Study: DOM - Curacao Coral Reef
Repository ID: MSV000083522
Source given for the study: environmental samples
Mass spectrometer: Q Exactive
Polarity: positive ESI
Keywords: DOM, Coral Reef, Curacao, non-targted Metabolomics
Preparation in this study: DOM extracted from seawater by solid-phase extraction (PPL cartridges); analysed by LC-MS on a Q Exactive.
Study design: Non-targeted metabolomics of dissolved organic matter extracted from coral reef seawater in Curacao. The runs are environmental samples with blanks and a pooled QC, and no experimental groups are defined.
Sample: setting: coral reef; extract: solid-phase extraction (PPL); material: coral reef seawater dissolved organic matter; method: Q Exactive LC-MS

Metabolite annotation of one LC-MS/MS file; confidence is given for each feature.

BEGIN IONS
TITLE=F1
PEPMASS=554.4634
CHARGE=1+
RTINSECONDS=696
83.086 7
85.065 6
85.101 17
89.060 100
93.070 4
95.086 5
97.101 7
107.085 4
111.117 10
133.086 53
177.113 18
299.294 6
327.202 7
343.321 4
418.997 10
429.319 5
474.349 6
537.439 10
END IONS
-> Ion C29H64NO8+, likely [M+NH4]+ of C29H60O8; structure open. Likely class: Organooxygen compounds. Estimated probability 0.95.
Structure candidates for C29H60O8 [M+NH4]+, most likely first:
- CCCCCCCCCCCCCCCOCCOCCOCCOCCOCCOCCOCCO: 0.48
- none of these: 0.52
Peak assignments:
- 83.086 C6H11+
- 85.065 C5H9O+
- 85.101 C6H13+
- 93.070 C7H9+
- 95.086 C7H11+
- 97.101 C7H13+
- 107.085 C8H11+
- 111.117 C8H15+
- 299.294 C19H39O2+
- 327.202 C14H31O8+

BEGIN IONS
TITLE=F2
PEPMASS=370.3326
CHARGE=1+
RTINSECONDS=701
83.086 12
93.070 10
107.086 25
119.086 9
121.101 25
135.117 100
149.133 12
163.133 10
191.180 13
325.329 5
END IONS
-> Tentative composition C22H44NO3+. Estimated probability 0.78.
Peak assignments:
- 83.086 C6H11+
- 93.070 C7H9+
- 107.086 C8H11+
- 119.086 C9H11+
- 121.101 C9H13+
- 135.117 C10H15+
- 149.133 C11H17+
- 163.133 C8H19O3+
- 191.180 C14H23+

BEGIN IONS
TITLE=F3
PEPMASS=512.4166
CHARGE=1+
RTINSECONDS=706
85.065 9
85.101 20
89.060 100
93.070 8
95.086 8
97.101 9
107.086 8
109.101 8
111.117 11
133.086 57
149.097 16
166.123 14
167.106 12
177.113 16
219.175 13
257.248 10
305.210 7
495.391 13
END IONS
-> Ion C26H58NO8+, likely [M+NH4]+ of C26H54O8; structure open. Estimated probability 0.91.
Structure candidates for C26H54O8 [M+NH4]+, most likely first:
- Dodecylheptaglycol, CCCCCCCCCCCCOCCOCCOCCOCCOCCOCCOCCO: 0.30
- none of these: 0.70
Peak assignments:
- 85.065 C5H9O+
- 85.101 C6H13+
- 89.060 C4H9O2+
- 93.070 C7H9+
- 95.086 C7H11+
- 97.101 C7H13+
- 107.086 C8H11+
- 109.101 C8H13+
- 111.117 C8H15+
- 133.086 C6H13O3+
- 149.097 C10H13O+
- 166.123 C10H16NO+
- 167.106 C10H15O2+
- 219.175 C15H23O+
- 257.248 C16H33O2+
- 495.391 C26H55O8+

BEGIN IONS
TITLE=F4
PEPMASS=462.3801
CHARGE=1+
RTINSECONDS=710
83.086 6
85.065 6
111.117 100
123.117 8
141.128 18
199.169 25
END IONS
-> Tentative composition C25H52NO6+. Estimated probability 0.71.
Peak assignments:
- 83.086 C6H11+
- 85.065 C5H9O+
- 111.117 C8H15+
- 123.117 C9H15+
- 141.128 C9H17O+
- 199.169 C12H23O2+

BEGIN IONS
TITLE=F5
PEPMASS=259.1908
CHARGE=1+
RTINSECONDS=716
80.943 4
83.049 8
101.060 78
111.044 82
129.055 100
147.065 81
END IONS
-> Composition C14H27O4+; not identified further. Estimated probability 1.00.
Peak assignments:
- 83.049 C5H7O+
- 101.060 C5H9O2+
- 111.044 C6H7O2+
- 129.055 C6H9O3+
- 147.065 C6H11O4+

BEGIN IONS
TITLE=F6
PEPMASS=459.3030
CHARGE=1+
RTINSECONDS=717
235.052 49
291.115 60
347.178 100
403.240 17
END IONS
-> Composition C28H44O3P+; not identified further. Estimated probability 0.98.
Peak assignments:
- 235.052 C12H12O3P+
- 291.115 C16H20O3P+
- 347.178 C20H28O3P+
- 403.240 C24H36O3P+

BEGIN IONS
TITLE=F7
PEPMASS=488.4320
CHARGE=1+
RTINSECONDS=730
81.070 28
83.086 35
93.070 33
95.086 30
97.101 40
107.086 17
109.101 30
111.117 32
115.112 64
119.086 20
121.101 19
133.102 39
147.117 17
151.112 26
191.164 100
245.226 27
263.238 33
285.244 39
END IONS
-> Ion C28H58NO5+, likely [M+NH4]+ of C28H54O5; structure open. Estimated probability 0.98.
Peak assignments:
- 81.070 C6H9+
- 83.086 C6H11+
- 93.070 C7H9+
- 95.086 C7H11+
- 97.101 C7H13+
- 107.086 C8H11+
- 109.101 C8H13+
- 111.117 C8H15+
- 115.112 C7H15O+
- 119.086 C9H11+
- 121.101 C9H13+
- 133.102 C10H13+
- 147.117 C11H15+
- 151.112 C10H15O+
- 191.164 C10H23O3+
- 245.226 C18H29+
- 263.238 C18H31O+
- 285.244 C17H33O3+

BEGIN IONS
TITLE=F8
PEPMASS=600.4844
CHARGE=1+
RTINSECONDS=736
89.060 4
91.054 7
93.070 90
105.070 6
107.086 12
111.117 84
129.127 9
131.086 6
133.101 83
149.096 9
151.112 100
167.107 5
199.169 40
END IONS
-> Tentative composition C34H66NO7+. Another ion of the same compound would help confirm this. Estimated probability 0.82.
Peak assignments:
- 91.054 C7H7+
- 93.070 C7H9+
- 105.070 C8H9+
- 107.086 C8H11+
- 111.117 C8H15+
- 129.127 C8H17O+
- 131.086 C10H11+
- 133.101 C10H13+
- 149.096 C10H13O+
- 151.112 C10H15O+
- 167.107 C10H15O2+
- 199.169 C12H23O2+

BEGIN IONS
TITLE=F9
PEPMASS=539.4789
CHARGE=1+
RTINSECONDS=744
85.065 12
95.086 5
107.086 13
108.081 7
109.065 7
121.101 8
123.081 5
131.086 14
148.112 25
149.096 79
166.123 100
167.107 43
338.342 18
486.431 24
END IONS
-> Ion C32H63N2O4+, likely [M+NH4]+ of C32H59NO4; structure open. Estimated probability 0.91.
Peak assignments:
- 85.065 C5H9O+
- 95.086 C7H11+
- 107.086 C8H11+
- 108.081 C7H10N+
- 109.065 C7H9O+
- 121.101 C9H13+
- 123.081 C8H11O+
- 131.086 C10H11+
- 148.112 C10H14N+
- 149.096 C10H13O+
- 166.123 C10H16NO+
- 167.107 C10H15O2+
- 338.342 C22H44NO+
- 486.431 C32H56NO2+
